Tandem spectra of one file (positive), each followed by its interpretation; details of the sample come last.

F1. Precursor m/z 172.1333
172.133|24 <C9H18NO2+ (precursor)>;127.131|8;126.128|100 <C8H16N+ (loss of CH2O2)>;86.096|7 <C5H12N+ (loss of C4H6O2)>;84.081|12 <C5H10N+ (loss of C4H8O2)>;70.065|20 <C4H8N+>
Best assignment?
The ion is C9H18NO2+. Likely class: Carboxylic acids and derivatives. tR 388 s.

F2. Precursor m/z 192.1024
192.103|5 <C11H14NO2+ (precursor)>;147.100|10;146.097|100 <C10H12N+ (loss of CH2O2)>;129.070|5 <C10H9+ (loss of CH5NO2)>;128.062|6;120.081|25 <C8H10N+ (loss of C3H4O2)>;118.065|5 <C8H8N+ (loss of C3H6O2)>;105.070|12 <C8H9+ (loss of C3H5NO2)>;105.045|5;103.055|16 <C8H7+ (loss of C3H7NO2)>;91.054|19 <C7H7+>;79.054|11 <C6H7+>;77.039|17 <C6H5+>
Best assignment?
Level 3: related to the [M+H]+ ion of 2-Hydroxy-N-phenylpropanamide, CC(O)C(=O)Nc1ccccc1, with +C2H2 (+26.0157 Da). Ion C11H14NO2+, neutral C11H13NO2. Reads as C2H2 more (two carbons and a double bond). Treat the relationship as a lead only. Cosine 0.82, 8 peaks. tR 402 s.

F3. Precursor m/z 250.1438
193.105|13;192.102|100 <C11H14NO2+ (loss of C3H6O)>;164.108|4 <C10H14NO+ (loss of C4H6O2)>;147.100|7;146.097|65 <C10H12N+>;128.062|4;120.081|16 <C8H10N+>;105.070|7 <C8H9+>;103.054|13 <C8H7+>;91.054|9 <C7H7+>;79.054|6 <C6H7+>
Annotation?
The ion is C14H20NO3+. Likely class: Carboxylic acids and derivatives. tR 403 s.

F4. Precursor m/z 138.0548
121.048|7;120.044|100 <C7H6NO+ (loss of H2O)>;92.049|20 <C6H6N+ (loss of CH2O2)>;65.038|18 <C5H5+ (loss of C2H3NO2)>
What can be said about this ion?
C7H7NO2, seen as [M+H]+. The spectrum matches 2-Aminobenzoic acid, Nc1ccccc1C(=O)O (MSI level 2). Regioisomers cannot be ruled out by MS2. Belongs to Benzene and substituted derivatives. tR 410 s.

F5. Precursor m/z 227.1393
227.140|100 <C11H19N2O3+ (precursor)>;209.129|3 <C11H17N2O2+ (loss of H2O)>;199.145|12 <C10H19N2O2+ (loss of CO)>;181.134|16 <C10H17N2O+ (loss of CH2O2)>;181.097|3 <C9H13N2O2+ (loss of C2H6O)>;153.139|11 <C9H17N2+ (loss of C2H2O3)>;136.113|4 <C9H14N+ (loss of C2H5NO3)>;114.091|5 <C6H12NO+>;114.055|8 <C5H8NO2+>;86.096|39 <C5H12N+>;86.060|36 <C4H8NO+>;72.044|2 <C3H6NO+>;70.065|3 <C4H8N+>;68.050|20 <C4H6N+>
Annotation?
The ion is C11H19N2O3+. Likely class: Carboxylic acids and derivatives. tR 420 s.

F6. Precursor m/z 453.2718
228.143|11;227.140|100 <C11H19N2O3+>;181.134|5 <C10H17N2O+>;86.096|13 <C5H12N+>;86.060|10 <C4H8NO+>;68.049|9 <C4H6N+>
Identity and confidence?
The ion is C22H37N4O6+. Likely class: Carboxylic acids and derivatives. tR 423 s.

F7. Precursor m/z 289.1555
232.117|12;231.113|66 <C13H15N2O2+ (loss of C3H6O)>;214.087|32 <C13H12NO2+ (loss of C3H9NO)>;189.075|15;188.071|100 <C11H10NO2+>;158.097|53 <C11H12N+>;158.082|9;146.060|17 <C9H8NO+>;144.082|15;143.074|12 <C10H9N+•>;132.081|12 <C9H10N+>;130.065|45 <C9H8N+>;118.065|43 <C8H8N+>;112.112|14
What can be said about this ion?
[M+H]+ of C16H20N2O3; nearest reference CC(=O)CC(C)NC(Cc1c[nH]c2ccccc12)C(=O)O, or a close isomer. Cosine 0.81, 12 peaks. tR 453 s.

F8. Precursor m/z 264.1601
207.121|16;206.118|100 <C12H16NO2+ (loss of C3H6O)>;166.087|7 <C9H12NO2+ (loss of C6H10O)>;160.112|28 <C11H14N+>;128.062|5;120.081|29 <C8H10N+>;103.054|13 <C8H7+>;91.054|5 <C7H7+>;79.054|5 <C6H7+>
Best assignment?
Likely formula C15H21NO3 ([M+H]+, ion C15H22NO3+). Likely class: Carboxylic acids and derivatives. tR 456 s.
Ranked candidates for C15H21NO3 [M+H]+: 11% CC(=O)CC(C)(C)NC(Cc1ccccc1)C(=O)O (in silico) | 89% not listed

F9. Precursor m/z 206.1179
206.118|28 <C12H16NO2+ (precursor)>;161.116|15;160.113|100 <C11H14N+ (loss of CH2O2)>;128.062|6;120.081|10 <C8H10N+ (loss of C4H6O2)>;103.055|12 <C8H7+>;91.055|14 <C7H7+>;79.054|6 <C6H7+>;77.039|9 <C6H5+>
What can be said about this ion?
The ion is C12H16NO2+. Likely class: Carboxylic acids and derivatives. tR 457 s.

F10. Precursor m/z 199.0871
199.087|36 <C12H11N2O+ (precursor)>;182.080|13;181.077|100 <C12H9N2+ (loss of H2O)>;179.060|5;155.061|19 <C10H7N2+ (loss of C2H4O)>;154.066|19 <C11H8N+ (loss of CH3NO)>;128.050|7 <C9H6N+ (loss of C3H5NO)>;127.054|6 <C10H7+ (loss of C2H4N2O)>
Identity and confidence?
Likely formula C12H10N2O ([M+H]+, ion C12H11N2O+). tR 457 s.
Ranked candidates for C12H10N2O [M+H]+: 19% OCc1nccc2c1[nH]c1ccccc12 | 12% 9H-pyrido[3,4-b]indol-3-ylmethanol, OCc1cc2c(cn1)[nH]c1ccccc12 | 69% not listed

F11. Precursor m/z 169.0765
169.076|100 <C11H9N2+ (precursor)>;142.065|1 <C10H8N+ (loss of HCN)>;141.058|2;140.050|2 <C10H6N+ (loss of CH3N)>;116.057|3;115.055|26 <C9H7+ (loss of C2H2N2)>;89.039|2 <C7H5+ (loss of C4H4N2)>
What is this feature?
[M+H]+, C11H8N2, c1ccc2c(c1)[nH]c1cnccc12, Norharman [level 2]. (Indoles and derivatives). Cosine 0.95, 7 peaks. tR 458 s.

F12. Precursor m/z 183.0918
183.092|100 <C12H11N2+ (precursor)>;181.076|1;168.068|3 <C11H8N2+•>;154.065|2 <C11H8N+ (loss of CH3N)>;141.057|2;140.050|1 <C10H6N+ (loss of C2H5N)>;116.058|3;115.054|28 <C9H7+ (loss of C3H4N2)>;89.038|2 <C7H5+ (loss of C5H6N2)>
What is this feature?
Putatively Harman (C12H10N2, [M+H]+): c1cc2c([nH]c3ccccc32)c(C)n1. Class: Harmala alkaloids. tR 484 s.

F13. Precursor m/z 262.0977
262.098|100 <C16H12N3O+ (precursor)>;219.091|8 <C15H11N2+ (loss of HNCO)>;218.083|9 <C15H10N2+•>;217.076|23 <C15H9N2+ (loss of CH3NO)>;216.068|17 <C15H8N2+•>;191.073|4 <C14H9N+•>;190.064|9 <C14H8N+ (loss of C2H4N2O)>
Which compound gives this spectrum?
Likely formula C16H11N3O ([M+H]+, ion C16H12N3O+). tR 495 s.
Ranked candidates for C16H11N3O [M+H]+: 25% 10H-indolo[3,2-b]quinoline-11-carboxamide, NC(=O)c1c2ccccc2nc2c1[nH]c1ccccc12 | 75% not listed

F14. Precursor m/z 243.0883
243.088|100 <C12H11N4O2+ (precursor)>;216.077|7 <C11H10N3O2+ (loss of HCN)>;200.082|6 <C11H10N3O+ (loss of HNCO)>;198.067|21 <C11H8N3O+ (loss of CH3NO)>;172.087|23 <C10H10N3+ (loss of C2HNO2)>;170.072|6 <C10H8N3+ (loss of C2H3NO2)>;145.076|5 <C9H9N2+ (loss of C3H2N2O2)>;118.066|8;116.050|7 <C8H6N+>;103.055|18 <C8H7+>;91.055|6 <C7H7+>;77.039|7 <C6H5+ phenyl>
What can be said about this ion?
lumichrome, C12H10N4O2, [M+H]+, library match (level 2). SMILES Cc1cc2nc3[nH]c(=O)[nH]c(=O)c3nc2cc1C. (Organoheterocyclic compounds / Pteridines and derivatives). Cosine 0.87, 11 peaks. tR 553 s.

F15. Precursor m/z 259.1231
259.124|100 <C18H15N2+ (precursor)>;181.077|11 <C12H9N2+ (loss of C6H6)>;155.063|5;154.065|19 <C11H8N+>;91.054|5 <C7H7+>
What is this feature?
Likely formula C18H14N2 ([M+H]+, ion C18H15N2+). tR 613 s.
Ranked candidates for C18H14N2 [M+H]+: 25% 1-benzyl-9H-pyrido[3,4-b]indole, c1ccc(Cc2nccc3c2[nH]c2ccccc23)cc1 | 8% Marinoquinoline C, c1ccc(Cc2nc3ccccc3c3cc[nH]c23)cc1 | 67% not listed

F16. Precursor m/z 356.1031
356.104|26 <C21H14N3O3+ (precursor)>;339.096|22;338.093|100 <C21H12N3O2+ (loss of H2O)>;310.096|4;309.089|6;283.086|4 <C19H11N2O+ (loss of C2H3NO2)>;282.100|5;281.094|12 <C19H11N3+•>;280.087|6 <C19H10N3+ (loss of C2H4O3)>;255.091|16 <C18H11N2+>;254.085|6;165.045|21
What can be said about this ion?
Likely formula C21H13N3O3 ([M+H]+, ion C21H14N3O3+). tR 623 s.
Ranked candidates for C21H13N3O3 [M+H]+: 18% N#CC(=Cc1ccc(-c2ccccc2C(=O)O)o1)c1nc2ccccc2[nH]1 | 16% O=C(O)c1cc2c([nH]c3ccccc32)c(=O)c(-c2c[nH]c3ccccc23)n1 | 7% Pityriacitrin B, O=C(O)c1cc2c([nH]c3ccccc32)c(C(=O)c2c[nH]c3ccccc23)n1 | 5% O=C(O)c1[nH]c(O)c2c1c1c3ccccc3[nH]c1c1[nH]c3ccccc3c12 | 54% not listed

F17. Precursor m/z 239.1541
239.154|100 <C16H19N2+ (precursor)>;183.088|4;182.084|31 <C12H10N2+•>;181.076|14 <C12H9N2+ (loss of C4H10)>;155.072|4;154.066|4 <C11H8N+ (loss of C5H11N)>
Which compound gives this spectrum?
The ion is C16H19N2+. tR 643 s.

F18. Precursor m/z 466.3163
430.295|13 <C26H40NO4+ (loss of 2 H2O)>;413.289|30;412.285|100 <C26H38NO3+ (loss of 3 H2O)>;338.256|16;337.253|57 <C24H33O+>;319.242|22 <C24H31+>;227.143|11 <C16H19O+>;213.164|9 <C16H21+>;209.132|14 <C16H17+>;183.117|8 <C14H15+>;171.117|6 <C13H15+>;157.101|7 <C12H13+>;105.070|8 <C8H9+>;76.039|10 <C2H6NO2+>
Which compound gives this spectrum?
Putatively glycocholic acid (C26H43NO6, [M+H]+): CC(CCC(=O)NCC(=O)O)C1CCC2C3C(O)CC4CC(O)CCC4(C)C3CC(O)C12C. Compound class: Lipids and lipid-like molecules / Steroids and steroid derivatives. tR 722 s.

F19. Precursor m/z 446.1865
347.081|23 <C15H15N4O4S+ (loss of C6H13N)>;322.105|20;321.102|100 <C14H17N4O3S+>;305.079|9;304.076|49 <C14H14N3O3S+>;286.065|43 <C14H12N3O2S+>;167.017|32 <C8H7O2S+>;131.061|17 <C8H7N2+>;120.057|8 <C6H6N3+>;111.055|10 <C5H7N2O+>;103.055|36 <C8H7+>;100.112|24 <C6H14N+>;93.045|24 <C5H5N2+>;77.038|9 <C6H5+>
Annotation?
Likely formula C21H27N5O4S ([M+H]+, ion C21H28N5O4S+). Likely class: Benzene and substituted derivatives. tR 731 s.

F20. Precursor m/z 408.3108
355.281|25;354.279|100 <C24H36NO+ (loss of 3 H2O)>;338.256|21;337.253|52 <C24H33O+ (loss of H9NO3)>;319.241|23 <C24H31+ (loss of H11NO4)>;227.143|17;213.164|15 <C16H21+>;209.133|16 <C16H17+>;199.149|12 <C15H19+>;171.117|10 <C13H15+>;157.101|12 <C12H13+>;145.101|10 <C11H13+>;119.086|13 <C9H11+>;100.076|10 <C5H10NO+>
Which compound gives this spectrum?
Level 3: related to the [M+H]+ ion of glycocholic acid, CC(CCC(=O)NCC(=O)O)C1CCC2C3C(O)CC4CC(O)CCC4(C)C3CC(O)C12C, with -C2H2O2 (-58.0055 Da). That gives C24H41NO4 ([M+H]+). Treat the relationship as a lead only. tR 737 s.

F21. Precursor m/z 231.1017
186.099|15;185.096|100 <C13H13O+ (loss of CH2O2)>;170.073|11 <C12H10O+•>;169.065|6 <C12H9O+ (loss of C2H6O2)>;154.077|4;153.070|10 <C12H9+ (loss of C2H6O3)>;152.062|9;142.077|7;141.070|15 <C11H9+ (loss of C3H6O3)>;115.054|12 <C9H7+>
Annotation?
Likely formula C14H14O3 ([M+H]+, ion C14H15O3+). Likely class: Naphthalenes. tR 742 s.

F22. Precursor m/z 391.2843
356.267|22;355.263|100 <C24H35O2+ (loss of 2 H2O)>;241.195|5 <C18H25+>;213.164|14 <C16H21+>;159.117|8 <C12H15+>;147.117|6 <C11H15+>;145.101|8 <C11H13+>;133.100|7 <C10H13+>;131.086|7 <C10H11+>;119.086|12 <C9H11+>;105.070|10 <C8H9+>;95.086|9 <C7H11+>;91.055|8 <C7H7+>;81.070|6 <C6H9+>
Annotation?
The ion is C24H39O4+. Likely class: Steroids and steroid derivatives. tR 780 s.

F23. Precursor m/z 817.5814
374.277|23;373.274|88 <C24H37O3+>;356.266|27;355.263|100 <C24H35O2+>;337.253|5 <C24H33O+>;254.203|5;239.180|6 <C18H23+>;213.164|9 <C16H21+>;199.148|6 <C15H19+>;185.132|5 <C14H17+>;159.117|6 <C12H15+>;145.101|5 <C11H13+>;133.101|5 <C10H13+>;119.086|5 <C9H11+>
Identity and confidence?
The ion is C48H81O10+. Likely class: Steroids and steroid derivatives. tR 781 s.
Ranked candidates for C24H40O5 [2M+H]+: 30% cholic acid, CC(CCC(=O)O)C1CCC2C3C(O)CC4CC(O)CCC4(C)C3CC(O)C12C | 70% not listed

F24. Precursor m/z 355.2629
355.263|100 <C24H35O2+ (precursor)>;245.154|13 <C16H21O2+>;239.179|10 <C18H23+>;213.163|14 <C16H21+>;199.147|9 <C15H19+>;159.117|10 <C12H15+>;145.101|13 <C11H13+>;119.085|16 <C9H11+>;107.085|9 <C8H11+>;105.070|15 <C8H9+>;95.085|8 <C7H11+>;91.054|13 <C7H7+>;81.070|9 <C6H9+>;79.054|8 <C6H7+>
Annotation?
The ion is C24H35O2+. Likely class: Steroids and steroid derivatives. tR 782 s.

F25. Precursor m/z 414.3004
414.301|100 <C26H40NO3+ (precursor)>;340.271|19;339.269|78 <C24H35O+ (loss of C2H5NO2)>;321.258|40 <C24H33+ (loss of C2H7NO3)>;229.159|20 <C16H21O+>;215.180|41 <C16H23+>;211.148|23 <C16H19+>;158.081|21 <C7H12NO3+>;119.085|22 <C9H11+>;107.085|25 <C8H11+>;105.070|33 <C8H9+>;93.070|24 <C7H9+>;81.070|21 <C6H9+>;76.039|26 <C2H6NO2+>
Annotation?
The ion is C26H40NO3+. Likely class: Steroids and steroid derivatives. tR 807 s.

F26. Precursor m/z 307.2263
307.227|100 <C19H31O3+ (precursor)>;289.216|27 <C19H29O2+ (loss of H2O)>;252.168|10;251.164|66 <C15H23O3+ (loss of C4H8)>;165.127|23 <C11H17O+>;119.086|7 <C9H11+>;109.065|63 <C7H9O+>;105.069|8 <C8H9+>;97.064|8 <C6H9O+>;95.049|7 <C6H7O+>;93.070|8 <C7H9+>;91.054|8 <C7H7+>;81.070|10 <C6H9+>;79.054|7 <C6H7+>
Best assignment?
The ion is C19H31O3+. tR 918 s.

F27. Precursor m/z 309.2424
309.243|100 <C19H33O3+ (precursor)>;292.236|11;291.232|44 <C19H31O2+ (loss of H2O)>;235.169|6;193.159|11;175.148|6 <C13H19+>;165.127|10 <C11H17O+>;107.086|9 <C8H11+>;99.080|10;95.085|8 <C7H11+>;93.070|10 <C7H9+>;91.054|7 <C7H7+>;81.070|9 <C6H9+>;79.054|7 <C6H7+>
Which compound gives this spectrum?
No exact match. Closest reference: FA 18:2;O3 ([M+H-2H2O]+ 293.2111), shifted by +16.0313 (+CH4). That gives C19H33O3+. The link is tentative. tR 1100 s.

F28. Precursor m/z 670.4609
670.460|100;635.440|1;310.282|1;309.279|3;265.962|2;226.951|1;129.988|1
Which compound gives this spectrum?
Unassigned. tR 1557 s.

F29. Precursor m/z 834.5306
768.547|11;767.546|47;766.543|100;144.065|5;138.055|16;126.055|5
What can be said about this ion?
Not annotated. tR 1582 s.

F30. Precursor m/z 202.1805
202.181|100 <C11H24NO2+ (precursor)>;146.118|3 <C7H16NO2+ (loss of C4H8)>;115.980|4;103.095|3;102.091|65 <C5H12NO+>;85.065|4 <C5H9O+>;84.081|4 <C5H10N+ tetrahydropyridinium (piperidine type)>;62.060|9 <C2H8NO+>
Best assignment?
Putatively 4-Hydroxy-1-(2-hydroxyethyl)-2,2,6,6-tetramethylpiperidine (C11H23NO2, [M+H]+): CC1(C)CC(O)CC(C)(C)N1CCO No standard was run, so an isomer is possible. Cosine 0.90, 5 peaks. tR 1644 s.

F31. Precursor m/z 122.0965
122.097|100 <C8H12N+ (precursor)>;120.081|3;107.073|12 <C7H9N+•>;106.065|11 <C7H8N+ (loss of CH4)>;105.044|2;92.050|3 <C6H6N+ (loss of C2H6)>;83.060|2;79.055|7 <C6H7+ (loss of C2H5N)>;77.039|6 <C6H5+ (loss of C2H7N)>;72.937|2;64.927|2;62.929|4
Identity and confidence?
Likely formula C8H11N ([M+H]+, ion C8H12N+). Likely class: Pyridines and derivatives. tR 1645 s.
Ranked candidates for C8H11N [M+H]+: 17% 2,4,6-Trimethylpyridine, Cc1cc(C)nc(C)c1 | 3% 2,3,6-trimethylpyridine, Cc1ccc(C)c(C)n1 | 80% not listed

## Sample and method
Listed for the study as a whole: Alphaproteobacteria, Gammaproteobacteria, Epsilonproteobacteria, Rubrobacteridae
Mass spectrometer: maXis
Run details: extract: acetone extract of biomass; material: bacterial cells; method: C18 reversed phase, positive ESI, maXis QToF
Dataset: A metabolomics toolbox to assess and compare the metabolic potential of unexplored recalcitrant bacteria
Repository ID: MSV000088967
